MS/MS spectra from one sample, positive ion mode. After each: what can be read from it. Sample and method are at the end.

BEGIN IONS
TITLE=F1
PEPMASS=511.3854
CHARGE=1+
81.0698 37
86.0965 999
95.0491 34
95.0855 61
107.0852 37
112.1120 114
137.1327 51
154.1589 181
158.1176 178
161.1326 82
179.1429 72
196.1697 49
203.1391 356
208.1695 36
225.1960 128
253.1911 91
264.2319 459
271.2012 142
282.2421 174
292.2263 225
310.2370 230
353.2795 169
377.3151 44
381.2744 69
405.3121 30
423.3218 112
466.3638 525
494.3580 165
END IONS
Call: Ion C27H51N4O5+, likely [M+NH4]+ of C27H47N3O5; structure open. RT 314 s.
Peak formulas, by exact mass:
  494.3580 C27H48N3O5+ loss of NH3
  466.3638 C26H48N3O4+ loss of CH3NO
  423.3218 C24H43N2O4+ loss of C3H8N2O
  381.2744 C21H37N2O4+ loss of C6H14N2O
  377.3151 C23H41N2O2+ loss of C4H10N2O3
  353.2795 C20H37N2O3+ loss of C7H14N2O2
  310.2370 C18H32NO3+
  292.2263 C18H30NO2+
  282.2421 C17H32NO2+
  271.2012 C14H27N2O3+
  264.2319 C17H30NO+
  253.1911 C14H25N2O2+
  225.1960 C13H25N2O+
  203.1391 C9H19N2O3+
  196.1697 C12H22NO+
  179.1429 C12H19O+
  161.1326 C12H17+
  158.1176 C8H16NO2+
  154.1589 C10H20N+
  137.1327 C10H17+
  112.1120 C7H14N+
  95.0855 C7H11+
  86.0965 C5H12N+

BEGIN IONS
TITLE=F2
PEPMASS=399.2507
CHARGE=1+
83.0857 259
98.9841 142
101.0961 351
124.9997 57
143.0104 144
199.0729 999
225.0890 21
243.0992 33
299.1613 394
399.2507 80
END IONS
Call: Level 2: Tri(butoxyethyl)phosphate | C18H39O7P | [M+H]+ | CCCCOCCOP(=O)(OCCOCCCC)OCCOCCCC No standard was run, so an isomer is possible. Compound class: Organic acids and derivatives / Organic phosphoric acids and derivatives. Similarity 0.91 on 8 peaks. RT 316 s.
Peak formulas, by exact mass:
  399.2507 precursor
  299.1613 C12H28O6P+ loss of C6H12O
  243.0992 C8H20O6P+ loss of C10H20O
  225.0890 C8H18O5P+ loss of C10H22O2
  199.0729 C6H16O5P+
  143.0104 C2H8O5P+
  124.9997 C2H6O4P+
  101.0961 C6H13O+
  98.9841 H4O4P+
  83.0857 C6H11+

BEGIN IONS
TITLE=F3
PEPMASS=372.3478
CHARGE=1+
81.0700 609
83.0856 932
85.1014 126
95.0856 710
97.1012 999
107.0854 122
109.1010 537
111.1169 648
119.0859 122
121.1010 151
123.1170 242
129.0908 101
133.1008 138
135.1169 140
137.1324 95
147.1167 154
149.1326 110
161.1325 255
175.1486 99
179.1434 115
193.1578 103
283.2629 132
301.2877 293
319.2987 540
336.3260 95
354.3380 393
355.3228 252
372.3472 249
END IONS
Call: Composition C22H46NO3+; not identified further. RT 317 s.
Peak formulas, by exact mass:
  372.3472 precursor
  354.3380 C22H44NO2+ loss of H2O
  336.3260 C22H42NO+ loss of 2 H2O
  319.2987 C22H39O+ loss of 2 H2O + NH3
  301.2877 C22H37+ loss of H9NO3
  283.2629 C18H35O2+ loss of C4H11NO
  193.1578 C13H21O+ loss of C9H25NO2
  179.1434 C12H19O+ loss of C10H27NO2
  175.1486 C13H19+ loss of C9H27NO3
  161.1325 C12H17+
  149.1326 C11H17+
  147.1167 C11H15+
  137.1324 C10H17+
  135.1169 C10H15+
  133.1008 C10H13+
  129.0908 C7H13O2+
  123.1170 C9H15+
  121.1010 C9H13+
  119.0859 C9H11+
  111.1169 C8H15+
  109.1010 C8H13+
  107.0854 C8H11+
  97.1012 C7H13+
  95.0856 C7H11+
  85.1014 C6H13+
  83.0856 C6H11+
  81.0700 C6H9+

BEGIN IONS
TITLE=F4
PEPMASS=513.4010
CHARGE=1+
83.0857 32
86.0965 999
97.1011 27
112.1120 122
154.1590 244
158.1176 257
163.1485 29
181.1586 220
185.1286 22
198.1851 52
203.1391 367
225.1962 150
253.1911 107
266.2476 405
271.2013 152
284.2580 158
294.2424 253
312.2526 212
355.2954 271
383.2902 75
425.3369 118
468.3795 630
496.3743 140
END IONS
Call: Ion C27H53N4O5+, likely [M+NH4]+ of C27H49N3O5; structure open. Likely class: Peptidomimetics. RT 319 s.
Peak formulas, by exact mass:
  496.3743 C27H50N3O5+ loss of NH3
  468.3795 C26H50N3O4+ loss of CH3NO
  425.3369 C24H45N2O4+ loss of C3H8N2O
  383.2902 C21H39N2O4+ loss of C6H14N2O
  355.2954 C20H39N2O3+ loss of C7H14N2O2
  312.2526 C18H34NO3+
  294.2424 C18H32NO2+
  284.2580 C17H34NO2+
  271.2013 C14H27N2O3+
  266.2476 C17H32NO+
  253.1911 C14H25N2O2+
  225.1962 C13H25N2O+
  203.1391 C9H19N2O3+
  198.1851 C12H24NO+
  181.1586 C12H21O+
  158.1176 C8H16NO2+
  154.1590 C10H20N+
  112.1120 C7H14N+
  86.0965 C5H12N+

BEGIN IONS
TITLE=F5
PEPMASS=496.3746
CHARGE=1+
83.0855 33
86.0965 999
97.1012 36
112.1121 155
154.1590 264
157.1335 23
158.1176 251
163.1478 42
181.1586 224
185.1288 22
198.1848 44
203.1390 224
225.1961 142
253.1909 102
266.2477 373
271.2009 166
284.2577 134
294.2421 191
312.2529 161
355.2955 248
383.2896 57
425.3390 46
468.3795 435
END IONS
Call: Ion C27H50N3O5+, likely [M+H]+ of C27H49N3O5; structure open. Likely class: Peptidomimetics. RT 320 s.
Structure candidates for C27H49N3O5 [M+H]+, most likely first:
  CCCCCCCCCC1CC(=O)NC(CC(C)C)C(=O)NC(CC(C)C)C(=O)NC(C)C(=O)O1 (in silico), p=0.14
  CCCCCCCCCC1CC(=O)NC(CC(C)C)C(=O)NC(C)C(=O)NC(CC(C)C)C(=O)O1 (in silico), p=0.03
  other, p=0.83
Peak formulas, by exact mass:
  468.3795 C26H50N3O4+ loss of CO
  425.3390 C24H45N2O4+ loss of C3H5NO
  383.2896 C21H39N2O4+ loss of C6H11NO
  355.2955 C20H39N2O3+ loss of C7H11NO2
  312.2529 C18H34NO3+ loss of C9H16N2O2
  294.2421 C18H32NO2+
  284.2577 C17H34NO2+
  271.2009 C14H27N2O3+
  266.2477 C17H32NO+
  253.1909 C14H25N2O2+
  225.1961 C13H25N2O+
  203.1390 C9H19N2O3+
  198.1848 C12H24NO+
  181.1586 C12H21O+
  163.1478 C12H19+
  158.1176 C8H16NO2+
  154.1590 C10H20N+
  112.1121 C7H14N+
  86.0965 C5H12N+

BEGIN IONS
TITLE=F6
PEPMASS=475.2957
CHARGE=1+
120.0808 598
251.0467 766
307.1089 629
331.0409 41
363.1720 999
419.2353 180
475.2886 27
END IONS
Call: Not annotated. RT 338 s.

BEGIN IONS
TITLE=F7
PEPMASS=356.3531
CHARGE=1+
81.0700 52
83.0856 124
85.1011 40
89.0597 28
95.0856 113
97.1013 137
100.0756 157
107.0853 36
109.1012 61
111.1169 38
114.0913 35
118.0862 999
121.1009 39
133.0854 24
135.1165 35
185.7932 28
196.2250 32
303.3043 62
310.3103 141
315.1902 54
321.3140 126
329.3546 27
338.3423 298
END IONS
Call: Composition C22H46NO2+; not identified further. RT 340 s.
Peak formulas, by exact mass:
  338.3423 C22H44NO+ loss of H2O
  321.3140 C22H41O+ loss of H2O + NH3
  310.3103 C20H40NO+ loss of C2H6O
  303.3043 C22H39+ loss of 2 H2O + NH3
  118.0862 C5H12NO2+
  109.1012 C8H13+
  100.0756 C5H10NO+
  97.1013 C7H13+
  95.0856 C7H11+
  85.1011 C6H13+
  83.0856 C6H11+
  81.0700 C6H9+

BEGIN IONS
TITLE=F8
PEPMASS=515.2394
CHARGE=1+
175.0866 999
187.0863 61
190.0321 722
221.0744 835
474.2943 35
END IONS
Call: Unassigned. RT 342 s.

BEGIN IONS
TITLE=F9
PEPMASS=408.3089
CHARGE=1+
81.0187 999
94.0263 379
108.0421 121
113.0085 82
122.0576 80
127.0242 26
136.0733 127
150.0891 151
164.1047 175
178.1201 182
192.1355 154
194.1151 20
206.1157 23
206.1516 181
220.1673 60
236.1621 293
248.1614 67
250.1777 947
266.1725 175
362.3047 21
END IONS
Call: Unassigned. RT 345 s.

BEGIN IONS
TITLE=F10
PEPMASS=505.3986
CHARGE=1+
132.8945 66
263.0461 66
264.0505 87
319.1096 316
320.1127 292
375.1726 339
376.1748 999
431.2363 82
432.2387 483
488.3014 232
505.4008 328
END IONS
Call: Not annotated. RT 347 s.

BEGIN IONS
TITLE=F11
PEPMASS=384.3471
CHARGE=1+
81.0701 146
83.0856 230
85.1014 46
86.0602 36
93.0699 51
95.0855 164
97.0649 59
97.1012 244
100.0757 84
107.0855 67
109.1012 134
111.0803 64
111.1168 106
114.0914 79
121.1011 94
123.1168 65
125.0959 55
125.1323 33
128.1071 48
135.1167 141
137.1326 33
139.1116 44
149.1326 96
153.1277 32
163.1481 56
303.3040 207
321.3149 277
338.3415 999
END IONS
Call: Ion C23H46NO3+, likely [M+H]+ of C23H45NO3; structure open. RT 348 s.
Structure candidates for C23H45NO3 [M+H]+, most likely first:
  23-amino-23-oxotricosanoic acid, NC(=O)CCCCCCCCCCCCCCCCCCCCCC(=O)O, p=0.14
  other, p=0.86
Peak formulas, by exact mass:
  338.3415 C22H44NO+ loss of CH2O2
  321.3149 C22H41O+ loss of CH5NO2
  303.3040 C22H39+ loss of CH7NO3
  163.1481 C12H19+
  149.1326 C11H17+
  139.1116 C9H15O+
  135.1167 C10H15+
  128.1071 C7H14NO+
  125.0959 C8H13O+
  123.1168 C9H15+
  121.1011 C9H13+
  114.0914 C6H12NO+
  111.1168 C8H15+
  111.0803 C7H11O+
  109.1012 C8H13+
  107.0855 C8H11+
  100.0757 C5H10NO+
  97.1012 C7H13+
  97.0649 C6H9O+
  95.0855 C7H11+
  93.0699 C7H9+
  85.1014 C6H13+
  83.0856 C6H11+
  81.0701 C6H9+

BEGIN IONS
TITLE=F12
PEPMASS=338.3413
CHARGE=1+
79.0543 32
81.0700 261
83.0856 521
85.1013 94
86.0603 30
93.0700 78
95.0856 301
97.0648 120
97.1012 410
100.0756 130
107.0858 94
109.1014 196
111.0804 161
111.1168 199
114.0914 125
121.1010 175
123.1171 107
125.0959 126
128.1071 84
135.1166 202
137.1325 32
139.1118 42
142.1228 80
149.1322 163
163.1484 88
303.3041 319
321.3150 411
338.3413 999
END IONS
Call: Composition C22H44NO+; not identified further. Likely class: Fatty Acyls. RT 348 s.
Peak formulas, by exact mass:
  338.3413 precursor
  321.3150 C22H41O+ loss of NH3
  303.3041 C22H39+ loss of H2O + NH3
  163.1484 C12H19+ loss of C10H25NO
  149.1322 C11H17+ loss of C11H27NO
  142.1228 C8H16NO+ loss of C14H28
  139.1118 C9H15O+ loss of C13H29N
  137.1325 C10H17+
  135.1166 C10H15+
  128.1071 C7H14NO+
  125.0959 C8H13O+
  123.1171 C9H15+
  121.1010 C9H13+
  114.0914 C6H12NO+
  111.1168 C8H15+
  111.0804 C7H11O+
  109.1014 C8H13+
  107.0858 C8H11+
  100.0756 C5H10NO+
  97.1012 C7H13+
  97.0648 C6H9O+
  95.0856 C7H11+
  93.0700 C7H9+
  86.0603 C4H8NO+
  85.1013 C6H13+
  83.0856 C6H11+
  81.0700 C6H9+
  79.0543 C6H7+

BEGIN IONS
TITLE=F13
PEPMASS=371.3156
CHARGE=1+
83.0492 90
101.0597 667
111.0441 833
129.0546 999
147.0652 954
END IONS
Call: Di(2-ethylhexyl) adipate, C22H42O4, [M+H]+, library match (level 2). SMILES CCCCC(CC)COC(=O)CCCCC(=O)OCC(CC)CCCC No standard was run, so an isomer is possible. (Lipids and lipid-like molecules > Fatty Acyls). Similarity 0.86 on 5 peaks. RT 357 s.
Peak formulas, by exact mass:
  147.0652 C6H11O4+
  129.0546 C6H9O3+
  111.0441 C6H7O2+
  101.0597 C5H9O2+
  83.0492 C5H7O+

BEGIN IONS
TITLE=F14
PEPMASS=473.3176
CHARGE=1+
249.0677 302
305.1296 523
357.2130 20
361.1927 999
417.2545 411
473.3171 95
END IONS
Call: Ion C29H46O3P+, likely [M+H]+ of C29H45O3P; structure open. Likely class: Benzene and substituted derivatives. RT 358 s.
Structure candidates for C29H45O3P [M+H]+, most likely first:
  CC(C)(C)c1ccc(OP(C)(=O)Oc2ccc(C(C)(C)C)cc2C(C)(C)C)c(C(C)(C)C)c1, p=0.25
  bis(2,4-ditert-butylphenyl) methyl phosphite, COP(Oc1ccc(C(C)(C)C)cc1C(C)(C)C)Oc1ccc(C(C)(C)C)cc1C(C)(C)C, p=0.14
  Cc1cc(C(C)(C)C)c(OP(O)Oc2ccc(C(C)(C)C)cc2C(C)(C)C)c(C(C)(C)C)c1, p=0.11
  other, p=0.50
Peak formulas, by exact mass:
  473.3171 precursor
  417.2545 C25H38O3P+ loss of C4H8
  361.1927 C21H30O3P+ loss of C8H16
  305.1296 C17H22O3P+ loss of C12H24
  249.0677 C13H14O3P+

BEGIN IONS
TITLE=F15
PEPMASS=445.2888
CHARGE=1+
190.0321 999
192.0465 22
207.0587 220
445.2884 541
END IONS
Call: No annotation. RT 360 s.

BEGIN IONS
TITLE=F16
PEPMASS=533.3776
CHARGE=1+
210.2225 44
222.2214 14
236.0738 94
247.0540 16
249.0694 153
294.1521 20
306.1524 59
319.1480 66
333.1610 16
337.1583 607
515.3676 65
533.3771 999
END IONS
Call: Unknown. RT 372 s.

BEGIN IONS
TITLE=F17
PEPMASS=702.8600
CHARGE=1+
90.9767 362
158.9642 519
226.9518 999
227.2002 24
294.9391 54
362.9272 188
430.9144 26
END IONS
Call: No annotation. RT 416 s.

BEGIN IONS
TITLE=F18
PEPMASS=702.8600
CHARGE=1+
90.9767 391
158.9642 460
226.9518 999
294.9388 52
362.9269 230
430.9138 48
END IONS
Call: Not annotated. RT 426 s.

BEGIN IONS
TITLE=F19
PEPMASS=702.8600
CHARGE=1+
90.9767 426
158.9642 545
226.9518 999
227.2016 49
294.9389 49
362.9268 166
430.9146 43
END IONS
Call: No annotation. RT 436 s.

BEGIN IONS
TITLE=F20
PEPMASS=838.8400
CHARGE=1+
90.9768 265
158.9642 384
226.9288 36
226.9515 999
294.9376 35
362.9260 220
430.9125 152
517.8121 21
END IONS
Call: Not annotated. RT 441 s.

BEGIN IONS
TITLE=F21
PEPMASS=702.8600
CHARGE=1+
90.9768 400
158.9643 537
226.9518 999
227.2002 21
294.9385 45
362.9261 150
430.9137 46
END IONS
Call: No annotation. RT 442 s.

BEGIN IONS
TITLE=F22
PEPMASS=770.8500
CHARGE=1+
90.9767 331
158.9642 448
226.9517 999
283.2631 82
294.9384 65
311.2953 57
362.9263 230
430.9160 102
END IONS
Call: Unassigned. RT 442 s.

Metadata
Organisms in the study include: Pseudomonas, Bacillus
MS platform: Q Exactive
Medium: LB
Time: 96 hours
Strain: 1606
Title: Pseud Bac timecourse
